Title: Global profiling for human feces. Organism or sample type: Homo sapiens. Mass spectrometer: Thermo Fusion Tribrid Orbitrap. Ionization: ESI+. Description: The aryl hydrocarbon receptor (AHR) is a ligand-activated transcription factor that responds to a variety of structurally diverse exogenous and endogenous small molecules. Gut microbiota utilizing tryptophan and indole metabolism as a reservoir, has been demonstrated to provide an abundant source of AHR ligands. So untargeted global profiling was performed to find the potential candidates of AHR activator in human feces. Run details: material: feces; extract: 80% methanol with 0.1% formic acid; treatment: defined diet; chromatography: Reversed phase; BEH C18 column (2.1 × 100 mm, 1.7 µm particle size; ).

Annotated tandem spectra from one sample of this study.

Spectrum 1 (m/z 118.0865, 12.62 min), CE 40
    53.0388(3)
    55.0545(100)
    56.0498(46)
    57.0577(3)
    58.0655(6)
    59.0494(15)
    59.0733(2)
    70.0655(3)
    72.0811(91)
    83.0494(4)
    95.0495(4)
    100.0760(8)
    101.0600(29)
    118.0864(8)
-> Ion formula C5H12NO2+; adduct and structure open. Class: Fatty Acyls.
Annotated peaks: m/z 118.0864 C5H12NO2+ (precursor); m/z 101.0600 C5H9O2+ (loss of NH3); m/z 100.0760 C5H10NO+ (loss of H2O); m/z 83.0494 C5H7O+ (loss of H2O + NH3); m/z 72.0811 C4H10N+ (loss of CH2O2); m/z 59.0494 C3H7O+ (loss of C2H5NO); m/z 58.0655 C3H8N+ (loss of C2H4O2); m/z 56.0498 C3H6N+ (loss of C2H6O2); m/z 55.0545 C4H7+ (loss of CH5NO2)

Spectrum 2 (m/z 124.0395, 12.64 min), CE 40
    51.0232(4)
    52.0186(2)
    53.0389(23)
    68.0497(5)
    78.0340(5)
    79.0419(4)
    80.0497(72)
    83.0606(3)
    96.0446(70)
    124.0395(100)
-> Neutral formula C6H5NO2 ([M+H]+); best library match nicotinic acid, SMILES O=C(O)c1cccnc1. Ambiguous: Isonicotinic acid (O=C(O)c1ccncc1) fits too. Class: Organoheterocyclic compounds > Pyridines and derivatives.
Annotated peaks: m/z 124.0395 C6H6NO2+ (precursor); m/z 96.0446 C5H6NO+ (loss of CO); m/z 80.0497 C5H6N+ (loss of CO2); m/z 78.0340 C5H4N+ (loss of CH2O2); m/z 68.0497 C4H6N+ (loss of C2O2); m/z 53.0389 C4H5+ (loss of C2HNO2); m/z 52.0186 C3H2N+ (loss of C3H4O2)

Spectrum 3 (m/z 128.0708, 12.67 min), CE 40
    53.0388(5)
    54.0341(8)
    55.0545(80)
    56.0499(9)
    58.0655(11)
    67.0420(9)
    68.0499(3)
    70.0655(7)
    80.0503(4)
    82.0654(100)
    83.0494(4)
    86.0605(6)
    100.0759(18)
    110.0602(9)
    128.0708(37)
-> Ion formula C6H10NO2+; adduct and structure open.
Annotated peaks: m/z 128.0708 C6H10NO2+ (precursor); m/z 110.0602 C6H8NO+ (loss of H2O); m/z 100.0759 C5H10NO+ (loss of CO); m/z 86.0605 C4H8NO+ (loss of C2H2O); m/z 82.0654 C5H8N+ (loss of CH2O2); m/z 80.0503 C5H6N+ (loss of CH4O2); m/z 70.0655 C4H8N+ (loss of C2H2O2); m/z 58.0655 C3H8N+ (loss of C3H2O2); m/z 56.0499 C3H6N+ (loss of C3H4O2); m/z 55.0545 C4H7+ (loss of C2H3NO2); m/z 54.0341 C3H4N+ (loss of C3H6O2); m/z 53.0388 C4H5+ (loss of C2H5NO2)

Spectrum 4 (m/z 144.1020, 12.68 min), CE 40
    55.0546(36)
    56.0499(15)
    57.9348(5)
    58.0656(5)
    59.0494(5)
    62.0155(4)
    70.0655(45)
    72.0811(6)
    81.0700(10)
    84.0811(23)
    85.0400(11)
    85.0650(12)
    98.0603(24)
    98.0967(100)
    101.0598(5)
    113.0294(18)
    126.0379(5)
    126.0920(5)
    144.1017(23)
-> Ion formula C7H14NO2+; adduct and structure open.
Annotated peaks: m/z 144.1017 C7H14NO2+ (precursor); m/z 126.0920 C7H12NO+ (loss of H2O); m/z 101.0598 C5H9O2+ (loss of C2H5N); m/z 98.0967 C6H12N+ (loss of CH2O2); m/z 98.0603 C5H8NO+ (loss of C2H6O); m/z 85.0650 C5H9O+ (loss of C2H5NO); m/z 84.0811 C5H10N+ (loss of C2H4O2); m/z 81.0700 C6H9+ (loss of CH5NO2); m/z 72.0811 C4H10N+ (loss of C3H4O2); m/z 70.0655 C4H8N+ (loss of C3H6O2); m/z 59.0494 C3H7O+ (loss of C4H7NO); m/z 58.0656 C3H8N+ (loss of C4H6O2); m/z 56.0499 C3H6N+ (loss of C4H8O2); m/z 55.0546 C4H7+ (loss of C3H7NO2)

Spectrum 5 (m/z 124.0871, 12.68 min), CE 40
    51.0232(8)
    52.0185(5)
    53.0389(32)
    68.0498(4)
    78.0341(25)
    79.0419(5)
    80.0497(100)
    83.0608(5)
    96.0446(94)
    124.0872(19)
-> C6H10N3+; most likely C6H9N3 as [M+H]+. No structure assigned.
Ranked candidates for C6H9N3 [M+H]+: benzene-1,3,5-triamine, Nc1cc(N)cc(N)c1 (0.12); 2,5-dimethylpyrimidin-4-amine, Cc1ncc(C)c(N)n1 (0.05); 2-amino-4,6-dimethylpyrimidine, Cc1cc(C)nc(N)n1 (0.04); something else (0.79)
Annotated peaks: m/z 124.0872 C6H10N3+ (precursor); m/z 83.0608 C4H7N2+ (loss of C2H3N); m/z 80.0497 C5H6N+ (loss of CH4N2); m/z 78.0341 C5H4N+ (loss of CH6N2); m/z 68.0498 C4H6N+ (loss of C2H4N2); m/z 53.0389 C4H5+ (loss of C2H5N3); m/z 52.0185 C3H2N+ (loss of C3H8N2); m/z 51.0232 C4H3+ (loss of C2H7N3)

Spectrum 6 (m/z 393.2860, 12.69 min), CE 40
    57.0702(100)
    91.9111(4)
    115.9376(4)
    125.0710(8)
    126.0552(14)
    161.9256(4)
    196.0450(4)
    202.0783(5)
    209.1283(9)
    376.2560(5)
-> Ion formula C21H37N4O3+; adduct and structure open. Another ion of the same compound would help confirm this.
Annotated peaks: m/z 209.1283 C11H17N2O2+; m/z 126.0552 C6H8NO2+; m/z 125.0710 C6H9N2O+; m/z 57.0702 C4H9+

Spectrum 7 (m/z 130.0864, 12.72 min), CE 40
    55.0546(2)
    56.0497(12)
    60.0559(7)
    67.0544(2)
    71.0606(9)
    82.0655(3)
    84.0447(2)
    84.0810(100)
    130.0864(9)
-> C6H12NO2+; most likely C6H11NO2 as [M+H]+. No structure assigned. Class: Carboxylic acids and derivatives.
Ranked candidates for C6H11NO2 [M+H]+: Pipecolic acid, O=C(O)C1CCCCN1 (0.38); cycloleucine, NC1(C(=O)O)CCCC1 (0.04); N-Methyl-L-proline, CN1CCCC1C(=O)O (0.04); something else (0.54)
Annotated peaks: m/z 130.0864 C6H12NO2+ (precursor); m/z 84.0810 C5H10N+ (loss of CH2O2); m/z 56.0497 C3H6N+ (loss of C3H6O2)

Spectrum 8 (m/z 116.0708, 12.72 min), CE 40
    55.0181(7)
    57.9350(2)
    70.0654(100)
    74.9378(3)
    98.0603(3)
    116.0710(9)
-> C5H10NO2+; most likely C5H9NO2 as [M+H]+. No structure assigned.
Ranked candidates for C5H9NO2 [M+H]+: Proline, O=C(O)C1CCCN1 (0.48); 4-iminopentanoic acid, CC(=N)CCC(=O)O (0.06); something else (0.46)
Annotated peaks: m/z 116.0710 C5H10NO2+ (precursor); m/z 70.0654 C4H8N+ (loss of CH2O2); m/z 55.0181 C3H3O+ (loss of C2H7NO)

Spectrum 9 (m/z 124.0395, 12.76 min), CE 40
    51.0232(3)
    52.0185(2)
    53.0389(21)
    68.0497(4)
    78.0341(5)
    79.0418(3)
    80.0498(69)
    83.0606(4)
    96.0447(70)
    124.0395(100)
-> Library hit: nicotinic acid; C6H5NO2; [M+H]+; O=C(O)c1cccnc1. Ambiguous: Isonicotinic acid (O=C(O)c1ccncc1) fits too. Compound class: Pyridines and derivatives.
Annotated peaks: m/z 124.0395 C6H6NO2+ (precursor); m/z 96.0447 C5H6NO+ (loss of CO); m/z 80.0498 C5H6N+ (loss of CO2); m/z 78.0341 C5H4N+ (loss of CH2O2); m/z 68.0497 C4H6N+ (loss of C2O2); m/z 53.0389 C4H5+ (loss of C2HNO2); m/z 52.0185 C3H2N+ (loss of C3H4O2)

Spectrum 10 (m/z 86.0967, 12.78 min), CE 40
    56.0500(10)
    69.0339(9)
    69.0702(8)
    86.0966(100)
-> Ion formula C5H12N+; adduct and structure open. Possibly formed in the source.
Annotated peaks: m/z 86.0966 C5H12N+ (precursor); m/z 69.0702 C5H9+ (loss of NH3); m/z 56.0500 C3H6N+ (loss of C2H6)

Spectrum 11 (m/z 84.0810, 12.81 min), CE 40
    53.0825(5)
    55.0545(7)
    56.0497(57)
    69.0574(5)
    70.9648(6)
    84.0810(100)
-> Ion formula C5H10N+; adduct and structure open.
Annotated peaks: m/z 84.0810 C5H10N+ (precursor); m/z 56.0497 C3H6N+ (loss of C2H4); m/z 55.0545 C4H7+ (loss of CH3N)

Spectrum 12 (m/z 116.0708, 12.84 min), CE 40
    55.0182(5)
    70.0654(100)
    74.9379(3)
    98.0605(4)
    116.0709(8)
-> C5H10NO2+; most likely C5H9NO2 as [M+H]+. No structure assigned.
Ranked candidates for C5H9NO2 [M+H]+: Proline, O=C(O)C1CCCN1 (0.48); 4-iminopentanoic acid, CC(=N)CCC(=O)O (0.06); something else (0.46)
Annotated peaks: m/z 116.0709 C5H10NO2+ (precursor); m/z 70.0654 C4H8N+ (loss of CH2O2); m/z 55.0182 C3H3O+ (loss of C2H7NO)

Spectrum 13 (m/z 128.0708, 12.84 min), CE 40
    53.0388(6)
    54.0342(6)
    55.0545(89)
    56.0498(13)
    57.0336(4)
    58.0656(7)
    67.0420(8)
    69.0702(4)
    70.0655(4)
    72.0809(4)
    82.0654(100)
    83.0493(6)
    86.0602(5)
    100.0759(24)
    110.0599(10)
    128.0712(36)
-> Ion formula C6H10NO2+; adduct and structure open.
Annotated peaks: m/z 128.0712 C6H10NO2+ (precursor); m/z 110.0599 C6H8NO+ (loss of H2O); m/z 100.0759 C5H10NO+ (loss of CO); m/z 86.0602 C4H8NO+ (loss of C2H2O); m/z 83.0493 C5H7O+ (loss of CH3NO); m/z 82.0654 C5H8N+ (loss of CH2O2); m/z 58.0656 C3H8N+ (loss of C3H2O2); m/z 57.0336 C3H5O+ (loss of C3H5NO); m/z 56.0498 C3H6N+ (loss of C3H4O2); m/z 55.0545 C4H7+ (loss of C2H3NO2); m/z 54.0342 C3H4N+ (loss of C3H6O2); m/z 53.0388 C4H5+ (loss of C2H5NO2)

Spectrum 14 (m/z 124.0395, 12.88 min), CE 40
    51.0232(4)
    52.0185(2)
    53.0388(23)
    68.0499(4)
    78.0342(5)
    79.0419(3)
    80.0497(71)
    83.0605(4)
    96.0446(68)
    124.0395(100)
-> nicotinic acid, C6H5NO2, [M+H]+, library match (level 2). SMILES c1cncc(C(=O)O)c1 The isomer Isonicotinic acid (O=C(O)c1ccncc1) fits about as well. (Pyridines and derivatives).
Annotated peaks: m/z 124.0395 C6H6NO2+ (precursor); m/z 96.0446 C5H6NO+ (loss of CO); m/z 80.0497 C5H6N+ (loss of CO2); m/z 78.0342 C5H4N+ (loss of CH2O2); m/z 68.0499 C4H6N+ (loss of C2O2); m/z 53.0388 C4H5+ (loss of C2HNO2); m/z 52.0185 C3H2N+ (loss of C3H4O2)

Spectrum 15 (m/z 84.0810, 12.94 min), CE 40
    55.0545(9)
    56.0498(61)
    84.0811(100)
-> Ion formula C5H10N+; adduct and structure open.
Annotated peaks: m/z 84.0811 C5H10N+ (precursor); m/z 56.0498 C3H6N+ (loss of C2H4); m/z 55.0545 C4H7+ (loss of CH3N)

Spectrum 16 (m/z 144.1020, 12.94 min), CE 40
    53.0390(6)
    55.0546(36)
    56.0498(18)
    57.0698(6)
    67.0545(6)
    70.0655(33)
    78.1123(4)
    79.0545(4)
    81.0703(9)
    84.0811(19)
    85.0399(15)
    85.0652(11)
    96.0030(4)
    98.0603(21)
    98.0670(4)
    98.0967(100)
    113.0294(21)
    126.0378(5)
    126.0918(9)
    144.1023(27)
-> Ion formula C7H14NO2+; adduct and structure open.
Annotated peaks: m/z 144.1023 C7H14NO2+ (precursor); m/z 126.0918 C7H12NO+ (loss of H2O); m/z 98.0967 C6H12N+ (loss of CH2O2); m/z 98.0603 C5H8NO+ (loss of C2H6O); m/z 85.0652 C5H9O+ (loss of C2H5NO); m/z 84.0811 C5H10N+ (loss of C2H4O2); m/z 81.0703 C6H9+ (loss of CH5NO2); m/z 79.0545 C6H7+ (loss of CH7NO2); m/z 70.0655 C4H8N+ (loss of C3H6O2); m/z 67.0545 C5H7+ (loss of C2H7NO2); m/z 57.0698 C4H9+ (loss of C3H5NO2); m/z 56.0498 C3H6N+ (loss of C4H8O2); m/z 55.0546 C4H7+ (loss of C3H7NO2); m/z 53.0390 C4H5+ (loss of C3H9NO2)

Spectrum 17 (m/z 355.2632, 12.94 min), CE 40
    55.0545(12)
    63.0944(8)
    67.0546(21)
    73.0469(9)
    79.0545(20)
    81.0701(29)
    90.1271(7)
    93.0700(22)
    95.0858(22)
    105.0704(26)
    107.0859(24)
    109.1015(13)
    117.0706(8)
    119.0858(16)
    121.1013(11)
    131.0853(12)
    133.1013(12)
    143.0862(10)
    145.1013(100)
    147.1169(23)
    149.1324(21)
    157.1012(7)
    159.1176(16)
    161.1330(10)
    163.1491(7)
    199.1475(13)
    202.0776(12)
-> Ion formula C24H35O2+; adduct and structure open. Class: Steroids and steroid derivatives.
Ranked candidates for C24H38O4 [M+H-2H2O]+: Apocholic acid, CC(CCC(=O)O)C1CCC2=C3CCC4CC(O)CCC4(C)C3CC(O)C21C (0.16); CC(CCC(=O)O)C1CCC2C3C(O)CC4CCC=CC4(C)C3CC(O)C12C (0.11); something else (0.73)
Annotated peaks: m/z 163.1491 C12H19+; m/z 161.1330 C12H17+; m/z 159.1176 C12H15+; m/z 157.1012 C12H13+; m/z 149.1324 C11H17+; m/z 147.1169 C11H15+; m/z 145.1013 C11H13+; m/z 143.0862 C11H11+; m/z 133.1013 C10H13+; m/z 131.0853 C10H11+; m/z 121.1013 C9H13+; m/z 119.0858 C9H11+; m/z 117.0706 C9H9+; m/z 109.1015 C8H13+; m/z 107.0859 C8H11+; m/z 105.0704 C8H9+; m/z 95.0858 C7H11+; m/z 93.0700 C7H9+; m/z 81.0701 C6H9+; m/z 79.0545 C6H7+; m/z 67.0546 C5H7+; m/z 55.0545 C4H7+

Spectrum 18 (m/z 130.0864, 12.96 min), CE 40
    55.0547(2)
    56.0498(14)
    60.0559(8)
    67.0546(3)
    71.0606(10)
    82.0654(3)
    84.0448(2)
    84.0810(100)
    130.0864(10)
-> C6H12NO2+; most likely C6H11NO2 as [M+H]+. No structure assigned. Class: Carboxylic acids and derivatives.
Ranked candidates for C6H11NO2 [M+H]+: Pipecolic acid, O=C(O)C1CCCCN1 (0.38); cycloleucine, NC1(C(=O)O)CCCC1 (0.04); N-Methyl-L-proline, CN1CCCC1C(=O)O (0.04); something else (0.54)
Annotated peaks: m/z 130.0864 C6H12NO2+ (precursor); m/z 84.0810 C5H10N+ (loss of CH2O2); m/z 56.0498 C3H6N+ (loss of C3H6O2)

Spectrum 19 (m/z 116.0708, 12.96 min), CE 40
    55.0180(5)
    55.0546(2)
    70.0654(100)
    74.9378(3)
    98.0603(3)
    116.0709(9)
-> C5H10NO2+; most likely C5H9NO2 as [M+H]+. No structure assigned.
Ranked candidates for C5H9NO2 [M+H]+: Proline, O=C(O)C1CCCN1 (0.48); 4-iminopentanoic acid, CC(=N)CCC(=O)O (0.06); something else (0.46)
Annotated peaks: m/z 116.0709 C5H10NO2+ (precursor); m/z 70.0654 C4H8N+ (loss of CH2O2); m/z 55.0180 C3H3O+ (loss of C2H7NO)

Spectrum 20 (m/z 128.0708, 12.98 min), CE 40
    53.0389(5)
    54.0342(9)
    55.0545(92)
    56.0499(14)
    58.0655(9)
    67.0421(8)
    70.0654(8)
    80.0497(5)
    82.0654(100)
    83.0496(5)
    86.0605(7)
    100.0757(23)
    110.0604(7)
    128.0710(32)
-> Ion formula C6H10NO2+; adduct and structure open.
Annotated peaks: m/z 128.0710 C6H10NO2+ (precursor); m/z 110.0604 C6H8NO+ (loss of H2O); m/z 100.0757 C5H10NO+ (loss of CO); m/z 86.0605 C4H8NO+ (loss of C2H2O); m/z 83.0496 C5H7O+ (loss of CH3NO); m/z 82.0654 C5H8N+ (loss of CH2O2); m/z 80.0497 C5H6N+ (loss of CH4O2); m/z 70.0654 C4H8N+ (loss of C2H2O2); m/z 58.0655 C3H8N+ (loss of C3H2O2); m/z 56.0499 C3H6N+ (loss of C3H4O2); m/z 55.0545 C4H7+ (loss of C2H3NO2); m/z 54.0342 C3H4N+ (loss of C3H6O2); m/z 53.0389 C4H5+ (loss of C2H5NO2)

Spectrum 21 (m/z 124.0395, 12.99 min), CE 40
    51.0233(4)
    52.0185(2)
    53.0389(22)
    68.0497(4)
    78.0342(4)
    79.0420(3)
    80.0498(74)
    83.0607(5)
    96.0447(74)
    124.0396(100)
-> nicotinic acid, C6H5NO2, [M+H]+, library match (level 2). SMILES O=C(O)c1cccnc1 The isomer Isonicotinic acid (O=C(O)c1ccncc1) fits about as well. Class: Organoheterocyclic compounds / Pyridines and derivatives.
Annotated peaks: m/z 124.0396 C6H6NO2+ (precursor); m/z 96.0447 C5H6NO+ (loss of CO); m/z 80.0498 C5H6N+ (loss of CO2); m/z 78.0342 C5H4N+ (loss of CH2O2); m/z 68.0497 C4H6N+ (loss of C2O2); m/z 53.0389 C4H5+ (loss of C2HNO2); m/z 52.0185 C3H2N+ (loss of C3H4O2)

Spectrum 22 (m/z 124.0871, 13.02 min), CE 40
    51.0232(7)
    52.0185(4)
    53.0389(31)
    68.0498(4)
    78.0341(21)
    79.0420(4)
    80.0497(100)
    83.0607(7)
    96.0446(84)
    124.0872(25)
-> C6H10N3+; most likely C6H9N3 as [M+H]+. No structure assigned.
Ranked candidates for C6H9N3 [M+H]+: benzene-1,3,5-triamine, Nc1cc(N)cc(N)c1 (0.12); 2,5-dimethylpyrimidin-4-amine, Cc1ncc(C)c(N)n1 (0.05); 2-amino-4,6-dimethylpyrimidine, Cc1cc(C)nc(N)n1 (0.04); something else (0.79)
Annotated peaks: m/z 124.0872 C6H10N3+ (precursor); m/z 83.0607 C4H7N2+ (loss of C2H3N); m/z 80.0497 C5H6N+ (loss of CH4N2); m/z 78.0341 C5H4N+ (loss of CH6N2); m/z 53.0389 C4H5+ (loss of C2H5N3); m/z 52.0185 C3H2N+ (loss of C3H8N2); m/z 51.0232 C4H3+ (loss of C2H7N3)
